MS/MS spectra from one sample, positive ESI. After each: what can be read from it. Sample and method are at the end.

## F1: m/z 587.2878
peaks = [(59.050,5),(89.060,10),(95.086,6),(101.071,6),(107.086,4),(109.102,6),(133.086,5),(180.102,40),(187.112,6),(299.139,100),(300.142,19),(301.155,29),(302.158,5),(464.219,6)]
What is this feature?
Ion C33H39N4O6+, likely [M+H]+ of C33H38N4O6; structure open. Likely class: Tetrapyrroles and derivatives. Estimated probability 0.94. Eluted at 323 s.
Possible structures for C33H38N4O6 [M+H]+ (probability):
- C=CC1=C(C)C(=Cc2[nH]c(Cc3[nH]c(CC4NC(=O)C(C)=C4C=C)c(C)c3CCC(=O)O)c(CCC(=O)O)c2C)NC1=O: 44%
- something else: 56%
Peak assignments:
- m/z 59.050 C3H7O+
- m/z 95.086 C7H11+
- m/z 101.071 C4H9N2O+
- m/z 107.086 C8H11+
- m/z 109.102 C8H13+
- m/z 180.102 C10H14NO2+
- m/z 187.112 C13H15O+
- m/z 299.139 C17H19N2O3+
- m/z 301.155 C17H21N2O3+
- m/z 464.219 C26H30N3O5+

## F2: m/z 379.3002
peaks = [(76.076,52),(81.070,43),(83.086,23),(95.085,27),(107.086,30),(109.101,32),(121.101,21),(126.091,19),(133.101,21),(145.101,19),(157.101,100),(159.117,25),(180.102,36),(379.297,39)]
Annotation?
Composition C27H39O+; not identified further. Likely class: Steroids and steroid derivatives. Estimated probability 0.99. Eluted at 202 s.
Peak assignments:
- m/z 81.070 C6H9+
- m/z 83.086 C6H11+
- m/z 95.085 C7H11+
- m/z 107.086 C8H11+
- m/z 109.101 C8H13+
- m/z 121.101 C9H13+
- m/z 133.101 C10H13+
- m/z 145.101 C11H13+
- m/z 157.101 C12H13+
- m/z 159.117 C12H15+
- m/z 379.297 C27H39O+ (precursor)

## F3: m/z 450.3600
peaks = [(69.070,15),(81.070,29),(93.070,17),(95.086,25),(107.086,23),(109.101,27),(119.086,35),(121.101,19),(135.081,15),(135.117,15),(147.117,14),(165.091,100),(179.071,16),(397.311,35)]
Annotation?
Tentative composition C27H48NO4+. Estimated probability 0.61. Eluted at 316 s.
Peak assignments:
- m/z 69.070 C5H9+
- m/z 81.070 C6H9+
- m/z 93.070 C7H9+
- m/z 95.086 C7H11+
- m/z 107.086 C8H11+
- m/z 109.101 C8H13+
- m/z 119.086 C9H11+
- m/z 121.101 C9H13+
- m/z 135.081 C9H11O+
- m/z 135.117 C10H15+
- m/z 147.117 C11H15+
- m/z 165.091 C10H13O2+
- m/z 179.071 C10H11O3+
- m/z 397.311 C27H41O2+ (loss of 2 H2O + NH3)

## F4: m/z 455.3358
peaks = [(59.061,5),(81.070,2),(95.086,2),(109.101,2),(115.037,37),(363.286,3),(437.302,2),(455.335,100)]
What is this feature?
Ion C24H48NaO6+, likely [M+Na]+ of C24H48O6; structure open. Estimated probability 0.93. Eluted at 327 s.
Peak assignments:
- m/z 81.070 C6H9+
- m/z 95.086 C7H11+
- m/z 109.101 C8H13+
- m/z 115.037 C3H8NaO3+
- m/z 363.286 C21H40NaO3+ (loss of C3H8O3)
- m/z 455.335 C24H48NaO6+ (precursor)

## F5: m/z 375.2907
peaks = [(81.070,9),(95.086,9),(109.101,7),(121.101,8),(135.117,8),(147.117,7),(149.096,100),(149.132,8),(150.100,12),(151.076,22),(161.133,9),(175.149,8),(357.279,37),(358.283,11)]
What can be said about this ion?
Tentative composition C24H39O3+. Estimated probability 0.89. Eluted at 317 s.
Peak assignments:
- m/z 81.070 C6H9+
- m/z 95.086 C7H11+
- m/z 109.101 C8H13+
- m/z 121.101 C9H13+
- m/z 135.117 C10H15+
- m/z 147.117 C11H15+
- m/z 149.096 C10H13O+
- m/z 149.132 C11H17+
- m/z 151.076 C9H11O2+
- m/z 161.133 C12H17+
- m/z 175.149 C13H19+
- m/z 357.279 C24H37O2+ (loss of H2O)

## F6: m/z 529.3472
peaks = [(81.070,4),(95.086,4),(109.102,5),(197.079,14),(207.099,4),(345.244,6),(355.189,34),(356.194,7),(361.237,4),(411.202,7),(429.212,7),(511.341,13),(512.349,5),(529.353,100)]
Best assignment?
Ion C30H50NaO6+, likely [M+Na]+ of C30H50O6; structure open. Estimated probability 0.97. Eluted at 265 s.
Peak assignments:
- m/z 81.070 C6H9+
- m/z 95.086 C7H11+
- m/z 109.102 C8H13+
- m/z 197.079 C8H14NaO4+
- m/z 207.099 C10H16NaO3+
- m/z 345.244 C22H33O3+
- m/z 355.189 C20H28NaO4+
- m/z 511.341 C30H48NaO5+ (loss of H2O)
- m/z 512.349 C30H49NaO5+•
- m/z 529.353 C30H50NaO6+ (precursor)

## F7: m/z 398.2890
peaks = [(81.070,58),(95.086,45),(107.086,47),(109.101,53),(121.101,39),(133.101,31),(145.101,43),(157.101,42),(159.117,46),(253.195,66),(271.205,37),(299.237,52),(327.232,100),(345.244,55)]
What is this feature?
Ion C22H40NO5+, likely [M+NH4]+ of C22H36O5; structure open. Estimated probability 0.97. Eluted at 204 s.
Possible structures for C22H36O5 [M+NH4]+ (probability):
- Dinorhyocholic acid, CC(C(=O)O)C1CCC2C3C(O)C(O)C4CC(O)CCC4(C)C3CCC12C: 11%
- Dinoravicholic acid, CC(C(=O)O)C1C(O)CC2C3C(O)CC4CC(O)CCC4(C)C3CCC21C: 7%
- CC(C(=O)O)C1CCC2C3CCC4CC(O)(O)CCC4(C)C3CC(O)C12C: 4%
- something else: 78%
Peak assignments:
- m/z 81.070 C6H9+
- m/z 95.086 C7H11+
- m/z 107.086 C8H11+
- m/z 109.101 C8H13+
- m/z 121.101 C9H13+
- m/z 133.101 C10H13+
- m/z 145.101 C11H13+
- m/z 157.101 C12H13+
- m/z 159.117 C12H15+
- m/z 253.195 C19H25+
- m/z 271.205 C19H27O+
- m/z 299.237 C21H31O+ (loss of CH9NO4)
- m/z 327.232 C22H31O2+ (loss of H9NO3)
- m/z 345.244 C22H33O3+ (loss of 2 H2O + NH3)

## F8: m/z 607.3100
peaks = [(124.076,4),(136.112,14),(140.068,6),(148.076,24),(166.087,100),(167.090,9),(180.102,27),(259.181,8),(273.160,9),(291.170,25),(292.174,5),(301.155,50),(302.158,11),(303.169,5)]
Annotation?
Composition C33H43N4O7+; not identified further. Likely class: Tetrapyrroles and derivatives. Estimated probability 0.97. Eluted at 234 s.
Peak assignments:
- m/z 124.076 C7H10NO+
- m/z 136.112 C9H14N+
- m/z 148.076 C9H10NO+
- m/z 166.087 C9H12NO2+
- m/z 180.102 C10H14NO2+
- m/z 259.181 C16H23N2O+
- m/z 273.160 C16H21N2O2+
- m/z 291.170 C16H23N2O3+
- m/z 301.155 C17H21N2O3+
- m/z 303.169 C17H23N2O3+

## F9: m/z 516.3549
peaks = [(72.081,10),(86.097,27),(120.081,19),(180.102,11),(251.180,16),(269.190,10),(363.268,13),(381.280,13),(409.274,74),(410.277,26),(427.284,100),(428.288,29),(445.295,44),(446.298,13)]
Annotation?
Composition C27H50NO8+; not identified further. Likely class: Steroids and steroid derivatives. Estimated probability 0.91. Eluted at 177 s.
Peak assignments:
- m/z 180.102 C10H14NO2+
- m/z 251.180 C19H23+
- m/z 269.190 C19H25O+
- m/z 381.280 C26H37O2+
- m/z 427.284 C27H39O4+ (loss of H11NO4)
- m/z 445.295 C27H41O5+ (loss of H9NO3)

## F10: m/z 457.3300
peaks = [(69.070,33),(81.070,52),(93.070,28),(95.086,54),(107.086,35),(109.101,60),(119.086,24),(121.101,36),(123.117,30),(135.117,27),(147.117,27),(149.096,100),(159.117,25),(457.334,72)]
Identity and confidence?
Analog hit: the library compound | CC(=CCCC(C)C1CCC2(C)C3=CCC4C(C)(C)C(=O)CCC4(C)C3CCC12C)C(=O)O | [M+H]+ | delta +1.9793 | +O -CH2. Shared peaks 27, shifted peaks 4. Likely C29H44O4, observed as [M+H]+. The formula is firmer than the structure. Eluted at 308 s.
Peak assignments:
- m/z 69.070 C5H9+
- m/z 81.070 C6H9+
- m/z 93.070 C7H9+
- m/z 95.086 C7H11+
- m/z 107.086 C8H11+
- m/z 109.101 C8H13+
- m/z 119.086 C9H11+
- m/z 121.101 C9H13+
- m/z 123.117 C9H15+
- m/z 135.117 C10H15+
- m/z 147.117 C11H15+
- m/z 149.096 C10H13O+
- m/z 159.117 C12H15+
- m/z 457.334 C29H45O4+ (precursor)

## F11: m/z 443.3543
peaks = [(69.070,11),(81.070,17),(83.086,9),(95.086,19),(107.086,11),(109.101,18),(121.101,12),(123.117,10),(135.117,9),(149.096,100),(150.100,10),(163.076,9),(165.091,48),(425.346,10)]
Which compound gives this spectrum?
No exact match. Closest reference: 11-oxo-alpha-amyrin, CC1CCC2(C)CCC3(C)C(=CC(=O)C4C5(C)CCC(O)C(C)(C)C5CCC43C)C2C1C ([M+H]+ 441.3727), shifted by +1.9793 (+O -CH2). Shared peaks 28, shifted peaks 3. Ion C29H47O3+, neutral C29H46O3. The scaffold is a hypothesis. Eluted at 319 s.
Peak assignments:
- m/z 69.070 C5H9+
- m/z 81.070 C6H9+
- m/z 83.086 C6H11+
- m/z 95.086 C7H11+
- m/z 107.086 C8H11+
- m/z 109.101 C8H13+
- m/z 121.101 C9H13+
- m/z 123.117 C9H15+
- m/z 135.117 C10H15+
- m/z 149.096 C10H13O+
- m/z 163.076 C10H11O2+
- m/z 165.091 C10H13O2+

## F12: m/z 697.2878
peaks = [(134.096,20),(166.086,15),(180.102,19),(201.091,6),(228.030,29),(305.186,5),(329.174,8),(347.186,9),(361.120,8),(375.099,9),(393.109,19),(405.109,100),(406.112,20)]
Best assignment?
Unassigned. Eluted at 203 s.

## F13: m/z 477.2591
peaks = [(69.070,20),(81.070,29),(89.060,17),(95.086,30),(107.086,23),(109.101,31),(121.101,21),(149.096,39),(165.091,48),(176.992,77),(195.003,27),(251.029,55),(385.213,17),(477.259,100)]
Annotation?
Ion C21H43NaO8P+, likely [M+Na]+ of C21H43O8P; structure open. Another ion of the same compound would help confirm this. Estimated probability 0.90. Eluted at 314 s.
Peak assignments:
- m/z 69.070 C5H9+
- m/z 81.070 C6H9+
- m/z 89.060 C4H9O2+
- m/z 95.086 C7H11+
- m/z 107.086 C8H11+
- m/z 109.101 C8H13+
- m/z 121.101 C9H13+
- m/z 149.096 C10H13O+
- m/z 165.091 C10H13O2+
- m/z 176.992 C3H7NaO5P+
- m/z 195.003 C3H9NaO6P+
- m/z 251.029 C6H13NaO7P+
- m/z 477.259 C21H43NaO8P+ (precursor)

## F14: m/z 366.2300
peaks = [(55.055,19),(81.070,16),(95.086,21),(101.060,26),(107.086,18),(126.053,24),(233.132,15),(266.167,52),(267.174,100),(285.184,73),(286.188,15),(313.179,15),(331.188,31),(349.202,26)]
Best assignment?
Ion C20H32NO5+, likely [M+NH4]+ of C20H28O5; structure open. Estimated probability 0.97. Eluted at 256 s.
Peak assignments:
- m/z 55.055 C4H7+
- m/z 81.070 C6H9+
- m/z 95.086 C7H11+
- m/z 101.060 C5H9O2+
- m/z 107.086 C8H11+
- m/z 233.132 C18H17+
- m/z 266.167 C19H22O+•
- m/z 267.174 C19H23O+ (loss of CH9NO4)
- m/z 285.184 C19H25O2+ (loss of CH7NO3)
- m/z 313.179 C20H25O3+ (loss of 2 H2O + NH3)
- m/z 349.202 C20H29O5+ (loss of NH3)

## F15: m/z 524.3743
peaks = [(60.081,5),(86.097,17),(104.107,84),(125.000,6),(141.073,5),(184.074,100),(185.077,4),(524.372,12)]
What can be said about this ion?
[M+H]+ of LPC 18:0, C26H54NO7P; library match, given at the level the spectrum supports. Branching and the place of the chain on the backbone are not determined. Class: lysophosphatidylcholine. Eluted at 325 s.
Peak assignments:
- m/z 86.097 C5H12N+
- m/z 104.107 C5H14NO+
- m/z 125.000 C2H6O4P+
- m/z 184.074 C5H15NO4P+
- m/z 524.372 C26H55NO7P+ (precursor)

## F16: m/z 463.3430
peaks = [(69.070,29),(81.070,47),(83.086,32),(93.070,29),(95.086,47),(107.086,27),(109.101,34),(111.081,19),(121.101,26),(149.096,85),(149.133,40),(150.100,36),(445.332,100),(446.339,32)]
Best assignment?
Tentative composition C28H47O5+. Estimated probability 0.78. Eluted at 317 s.
Peak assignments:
- m/z 69.070 C5H9+
- m/z 81.070 C6H9+
- m/z 83.086 C6H11+
- m/z 93.070 C7H9+
- m/z 95.086 C7H11+
- m/z 107.086 C8H11+
- m/z 109.101 C8H13+
- m/z 111.081 C7H11O+
- m/z 121.101 C9H13+
- m/z 149.096 C10H13O+
- m/z 149.133 C11H17+
- m/z 445.332 C28H45O4+ (loss of H2O)
- m/z 446.339 C28H46O4+•

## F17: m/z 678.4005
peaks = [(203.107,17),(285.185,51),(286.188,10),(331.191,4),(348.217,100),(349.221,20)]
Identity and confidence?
Ion C40H56NO8+, likely [2M+NH4]+ of C20H26O4; structure open. Another ion of the same compound would help confirm this. Estimated probability 0.91. Eluted at 274 s.
Peak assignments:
- m/z 203.107 C13H15O2+
- m/z 285.185 C19H25O2+
- m/z 331.191 C20H27O4+
- m/z 348.217 C20H30NO4+

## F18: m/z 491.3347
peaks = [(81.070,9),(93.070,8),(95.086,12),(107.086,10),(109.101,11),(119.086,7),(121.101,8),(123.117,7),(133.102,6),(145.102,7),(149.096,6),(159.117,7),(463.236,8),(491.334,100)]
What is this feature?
Tentative composition C29H47O6+. Another ion of the same compound would help confirm this. Estimated probability 0.72. Eluted at 232 s.
Peak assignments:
- m/z 81.070 C6H9+
- m/z 93.070 C7H9+
- m/z 95.086 C7H11+
- m/z 107.086 C8H11+
- m/z 109.101 C8H13+
- m/z 119.086 C9H11+
- m/z 121.101 C9H13+
- m/z 123.117 C9H15+
- m/z 133.102 C10H13+
- m/z 145.102 C11H13+
- m/z 149.096 C10H13O+
- m/z 159.117 C12H15+
- m/z 491.334 C29H47O6+ (precursor)

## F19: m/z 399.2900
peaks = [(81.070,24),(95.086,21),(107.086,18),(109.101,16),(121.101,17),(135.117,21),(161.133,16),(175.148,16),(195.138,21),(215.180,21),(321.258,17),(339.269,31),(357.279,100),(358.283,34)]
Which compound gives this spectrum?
Composition C26H39O3+; not identified further. Likely class: Steroids and steroid derivatives. Estimated probability 0.95. Eluted at 296 s.
Peak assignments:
- m/z 81.070 C6H9+
- m/z 95.086 C7H11+
- m/z 107.086 C8H11+
- m/z 109.101 C8H13+
- m/z 121.101 C9H13+
- m/z 135.117 C10H15+
- m/z 161.133 C12H17+
- m/z 175.148 C13H19+
- m/z 195.138 C12H19O2+
- m/z 215.180 C16H23+
- m/z 321.258 C24H33+ (loss of C2H6O3)
- m/z 339.269 C24H35O+ (loss of C2H4O2)
- m/z 357.279 C24H37O2+ (loss of C2H2O)

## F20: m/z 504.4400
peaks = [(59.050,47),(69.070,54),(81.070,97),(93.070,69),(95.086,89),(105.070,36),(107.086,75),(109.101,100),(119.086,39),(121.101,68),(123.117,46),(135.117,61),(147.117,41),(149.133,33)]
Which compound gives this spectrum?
Composition C32H58NO3+; not identified further. Estimated probability 0.95. Eluted at 330 s.
Peak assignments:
- m/z 59.050 C3H7O+
- m/z 69.070 C5H9+
- m/z 81.070 C6H9+
- m/z 93.070 C7H9+
- m/z 95.086 C7H11+
- m/z 105.070 C8H9+
- m/z 107.086 C8H11+
- m/z 109.101 C8H13+
- m/z 119.086 C9H11+
- m/z 121.101 C9H13+
- m/z 123.117 C9H15+
- m/z 135.117 C10H15+
- m/z 147.117 C11H15+
- m/z 149.133 C11H17+

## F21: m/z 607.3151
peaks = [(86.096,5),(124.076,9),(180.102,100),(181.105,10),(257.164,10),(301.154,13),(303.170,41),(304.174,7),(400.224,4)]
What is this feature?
Ion C33H43N4O7+, likely [M+H]+ of C33H42N4O7; structure open. Likely class: Tetrapyrroles and derivatives. Estimated probability 0.90. Eluted at 200 s.
Peak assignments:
- m/z 86.096 C5H12N+
- m/z 124.076 C7H10NO+
- m/z 180.102 C10H14NO2+
- m/z 257.164 C16H21N2O+
- m/z 301.154 C17H21N2O3+
- m/z 303.170 C17H23N2O3+
- m/z 400.224 C22H30N3O4+

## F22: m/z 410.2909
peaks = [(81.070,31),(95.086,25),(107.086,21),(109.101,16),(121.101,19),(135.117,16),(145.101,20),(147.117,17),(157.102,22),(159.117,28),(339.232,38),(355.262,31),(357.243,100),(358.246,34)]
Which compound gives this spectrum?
Ion C23H40NO5+, likely [M+NH4]+ of C23H36O5; structure open. Estimated probability 0.91. Eluted at 235 s.
Possible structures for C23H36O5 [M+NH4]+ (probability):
- CC(CCC(=O)O)C1CCC2C3C(O)CC4CC(O)CCC4(C)C3CC3OC312: 18%
- 20,22-dihydrodigoxigenin, CC12CCC(O)CC1CCC1C2CC(O)C2(C)C(C3COC(=O)C3)CCC12O: 15%
- something else: 67%
Peak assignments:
- m/z 81.070 C6H9+
- m/z 95.086 C7H11+
- m/z 107.086 C8H11+
- m/z 109.101 C8H13+
- m/z 121.101 C9H13+
- m/z 135.117 C10H15+
- m/z 145.101 C11H13+
- m/z 147.117 C11H15+
- m/z 157.102 C12H13+
- m/z 159.117 C12H15+
- m/z 339.232 C23H31O2+ (loss of H9NO3)
- m/z 357.243 C23H33O3+ (loss of 2 H2O + NH3)

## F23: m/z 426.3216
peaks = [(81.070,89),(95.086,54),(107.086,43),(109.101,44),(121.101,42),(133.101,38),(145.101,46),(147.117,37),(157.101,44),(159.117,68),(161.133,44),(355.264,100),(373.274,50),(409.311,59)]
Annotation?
Ion C24H44NO5+, likely [M+NH4]+ of C24H40O5; structure open. Likely class: Steroids and steroid derivatives. Estimated probability 0.98. Eluted at 237 s.
Possible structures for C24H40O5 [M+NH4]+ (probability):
- 3beta,5alpha,6beta-Trihydroxycholan-24-oic Acid, CC(CCC(=O)O)C1CCC2C3CC(O)C4(O)CC(O)CCC4(C)C3CCC12C: 6%
- 6a,12a-Dihydroxylithocholic acid, CC(CCC(=O)O)C1CCC2C3CC(O)C4CC(O)CCC4(C)C3CC(O)C12C: 5%
- Muricholic acid, CC(CCC(=O)O)C1CCC2C3C(O)C(O)C4CC(O)CCC4(C)C3CCC12C: 4%
- 1beta,3alpha,7alpha-Trihydroxy-5beta-cholan-24-oic Acid, CC(CCC(=O)O)C1CCC2C3C(O)CC4CC(O)CC(O)C4(C)C3CCC12C: 4%
- 3a,7a,14a-(OH)3-5b-cholanic acid, CC(CCC(=O)O)C1CCC2(O)C3C(O)CC4CC(O)CCC4(C)C3CCC12C: 4%
- something else: 77%
Peak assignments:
- m/z 81.070 C6H9+
- m/z 95.086 C7H11+
- m/z 107.086 C8H11+
- m/z 109.101 C8H13+
- m/z 121.101 C9H13+
- m/z 133.101 C10H13+
- m/z 145.101 C11H13+
- m/z 147.117 C11H15+
- m/z 157.101 C12H13+
- m/z 159.117 C12H15+
- m/z 161.133 C12H17+
- m/z 355.264 C24H35O2+ (loss of H9NO3)
- m/z 373.274 C24H37O3+ (loss of 2 H2O + NH3)

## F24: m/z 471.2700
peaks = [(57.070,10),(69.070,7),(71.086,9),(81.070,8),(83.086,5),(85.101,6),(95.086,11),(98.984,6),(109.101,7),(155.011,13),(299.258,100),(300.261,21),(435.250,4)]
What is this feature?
Lipid LPG 15:0 (C21H43O9P, [M+H]+); chains and positions are not fixed. Estimated probability 0.92. Eluted at 306 s.
Peak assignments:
- m/z 57.070 C4H9+
- m/z 69.070 C5H9+
- m/z 71.086 C5H11+
- m/z 81.070 C6H9+
- m/z 83.086 C6H11+
- m/z 85.101 C6H13+
- m/z 95.086 C7H11+
- m/z 98.984 H4O4P+
- m/z 109.101 C8H13+
- m/z 155.011 C3H8O5P+
- m/z 299.258 C18H35O3+
- m/z 435.250 C21H40O7P+ (loss of 2 H2O)

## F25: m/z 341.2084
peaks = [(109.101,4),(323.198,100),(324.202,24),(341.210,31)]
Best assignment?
Ion C20H30NaO3+, likely [M+Na]+ of C20H30O3; structure open. Estimated probability 0.88. Eluted at 311 s.
Possible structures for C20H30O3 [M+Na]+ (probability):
- 12-Hydroxyabietic acid, CC(C)C1=CC2=CCC3C(C)(C(=O)O)CCCC3(C)C2CC1O: 6%
- (Ent-7alpha)-7-Hydroxy-8(14),15-pimaradien-19-oic acid, C=CC1(C)C=C2C(O)CC3C(C)(C(=O)O)CCCC3(C)C2CC1: 6%
- something else: 88%
Peak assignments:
- m/z 109.101 C8H13+
- m/z 323.198 C20H28NaO2+ (loss of H2O)
- m/z 341.210 C20H30NaO3+ (precursor)

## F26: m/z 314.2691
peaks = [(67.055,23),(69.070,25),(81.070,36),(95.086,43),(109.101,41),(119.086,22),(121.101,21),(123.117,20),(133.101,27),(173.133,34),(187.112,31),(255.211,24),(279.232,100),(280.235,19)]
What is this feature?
Ion C18H36NO3+, likely [M+NH4]+ of C18H32O3; structure open. Estimated probability 0.93. Eluted at 322 s.
Peak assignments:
- m/z 67.055 C5H7+
- m/z 69.070 C5H9+
- m/z 81.070 C6H9+
- m/z 95.086 C7H11+
- m/z 109.101 C8H13+
- m/z 119.086 C9H11+
- m/z 121.101 C9H13+
- m/z 123.117 C9H15+
- m/z 133.101 C10H13+
- m/z 279.232 C18H31O2+ (loss of H2O + NH3)

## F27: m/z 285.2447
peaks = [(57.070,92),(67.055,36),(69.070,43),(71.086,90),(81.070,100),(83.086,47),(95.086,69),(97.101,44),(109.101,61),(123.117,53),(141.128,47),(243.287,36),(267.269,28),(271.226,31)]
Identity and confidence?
Composition C17H33O3+; not identified further. Estimated probability 1.00. Eluted at 333 s.
Peak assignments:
- m/z 57.070 C4H9+
- m/z 67.055 C5H7+
- m/z 69.070 C5H9+
- m/z 71.086 C5H11+
- m/z 81.070 C6H9+
- m/z 83.086 C6H11+
- m/z 95.086 C7H11+
- m/z 97.101 C7H13+
- m/z 109.101 C8H13+
- m/z 123.117 C9H15+
- m/z 141.128 C9H17O+
- m/z 271.226 C16H31O3+ (loss of CH2)

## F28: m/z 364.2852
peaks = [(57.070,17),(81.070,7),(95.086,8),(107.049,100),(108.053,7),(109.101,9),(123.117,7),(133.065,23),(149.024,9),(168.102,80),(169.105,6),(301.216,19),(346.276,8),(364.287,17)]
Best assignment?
Ion C22H38NO3+, likely [M+H]+ of C22H37NO3; structure open. Likely class: Benzene and substituted derivatives. Estimated probability 0.93. Eluted at 311 s.
Possible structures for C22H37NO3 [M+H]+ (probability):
- CCCCCCCCCCCCC(=O)NC(CO)Cc1ccc(O)cc1 (in silico): 23%
- something else: 77%
Peak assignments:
- m/z 57.070 C4H9+
- m/z 81.070 C6H9+
- m/z 95.086 C7H11+
- m/z 107.049 C7H7O+
- m/z 109.101 C8H13+
- m/z 123.117 C9H15+
- m/z 133.065 C9H9O+
- m/z 149.024 C8H5O3+
- m/z 168.102 C9H14NO2+
- m/z 301.216 C20H29O2+ (loss of C2H9NO)
- m/z 346.276 C22H36NO2+ (loss of H2O)
- m/z 364.287 C22H38NO3+ (precursor)

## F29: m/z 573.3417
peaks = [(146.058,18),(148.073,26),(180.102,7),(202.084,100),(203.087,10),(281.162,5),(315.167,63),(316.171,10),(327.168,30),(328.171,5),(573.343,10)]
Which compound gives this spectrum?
Unassigned. Eluted at 295 s.

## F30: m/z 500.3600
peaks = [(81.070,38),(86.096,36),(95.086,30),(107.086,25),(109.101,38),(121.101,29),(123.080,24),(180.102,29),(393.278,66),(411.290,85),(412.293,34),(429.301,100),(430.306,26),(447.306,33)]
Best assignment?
Composition C27H50NO7+; not identified further. Likely class: Steroids and steroid derivatives. Estimated probability 0.95. Eluted at 183 s.
Peak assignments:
- m/z 81.070 C6H9+
- m/z 95.086 C7H11+
- m/z 107.086 C8H11+
- m/z 109.101 C8H13+
- m/z 121.101 C9H13+
- m/z 123.080 C8H11O+
- m/z 180.102 C10H14NO2+
- m/z 411.290 C27H39O3+ (loss of H11NO4)
- m/z 429.301 C27H41O4+ (loss of H9NO3)

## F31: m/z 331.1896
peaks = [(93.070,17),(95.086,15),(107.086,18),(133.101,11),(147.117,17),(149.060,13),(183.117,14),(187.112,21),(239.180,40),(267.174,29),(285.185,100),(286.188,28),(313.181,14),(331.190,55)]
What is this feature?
Level 3: related to the [M+H]+ ion of Gibberellin A12, C=C1CC23CC1CCC2C1(C)CCCC(C)(C(=O)O)C1C3C(=O)O, with -H2 (-2.0157 Da). 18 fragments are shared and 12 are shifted. Ion C20H27O4+, neutral C20H26O4. The scaffold is a hypothesis. Eluted at 252 s.
Peak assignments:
- m/z 93.070 C7H9+
- m/z 95.086 C7H11+
- m/z 107.086 C8H11+
- m/z 133.101 C10H13+
- m/z 147.117 C11H15+
- m/z 183.117 C14H15+
- m/z 239.180 C18H23+ (loss of C2H4O4)
- m/z 267.174 C19H23O+ (loss of CH2O2 + H2O)
- m/z 285.185 C19H25O2+ (loss of CH2O2)
- m/z 313.181 C20H25O3+ (loss of H2O)
- m/z 331.190 C20H27O4+ (precursor)

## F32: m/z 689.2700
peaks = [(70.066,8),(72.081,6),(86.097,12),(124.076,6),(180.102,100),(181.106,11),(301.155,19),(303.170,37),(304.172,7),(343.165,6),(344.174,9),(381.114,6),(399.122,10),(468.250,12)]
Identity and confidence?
C29H45N4O13S+ fits the precursor and fragments; [M+H]+ of C29H44N4O13S. Structure not assigned. Eluted at 189 s.
Peak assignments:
- m/z 70.066 C4H8N+
- m/z 72.081 C4H10N+
- m/z 86.097 C5H12N+
- m/z 124.076 C7H10NO+
- m/z 180.102 C10H14NO2+
- m/z 303.170 C17H23N2O3+
- m/z 344.174 C13H30NO7S+
- m/z 399.122 C17H23N2O7S+
- m/z 468.250 C26H34N3O5+

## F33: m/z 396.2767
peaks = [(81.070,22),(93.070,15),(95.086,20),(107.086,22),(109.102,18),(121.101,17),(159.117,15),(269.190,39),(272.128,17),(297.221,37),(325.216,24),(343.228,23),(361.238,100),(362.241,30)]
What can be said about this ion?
Ion C22H38NO5+, likely [M+NH4]+ of C22H34O5; structure open. Estimated probability 0.97. Eluted at 223 s.
Peak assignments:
- m/z 81.070 C6H9+
- m/z 93.070 C7H9+
- m/z 95.086 C7H11+
- m/z 107.086 C8H11+
- m/z 109.102 C8H13+
- m/z 121.101 C9H13+
- m/z 159.117 C12H15+
- m/z 269.190 C19H25O+
- m/z 297.221 C21H29O+ (loss of CH9NO4)
- m/z 325.216 C22H29O2+ (loss of H9NO3)
- m/z 343.228 C22H31O3+ (loss of 2 H2O + NH3)
- m/z 361.238 C22H33O4+ (loss of H2O + NH3)

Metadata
Organism: Rattus norvegicus
Mass spectrometer: Q Exactive
Run details: material: feces
Project: ONR RatStudy
Repository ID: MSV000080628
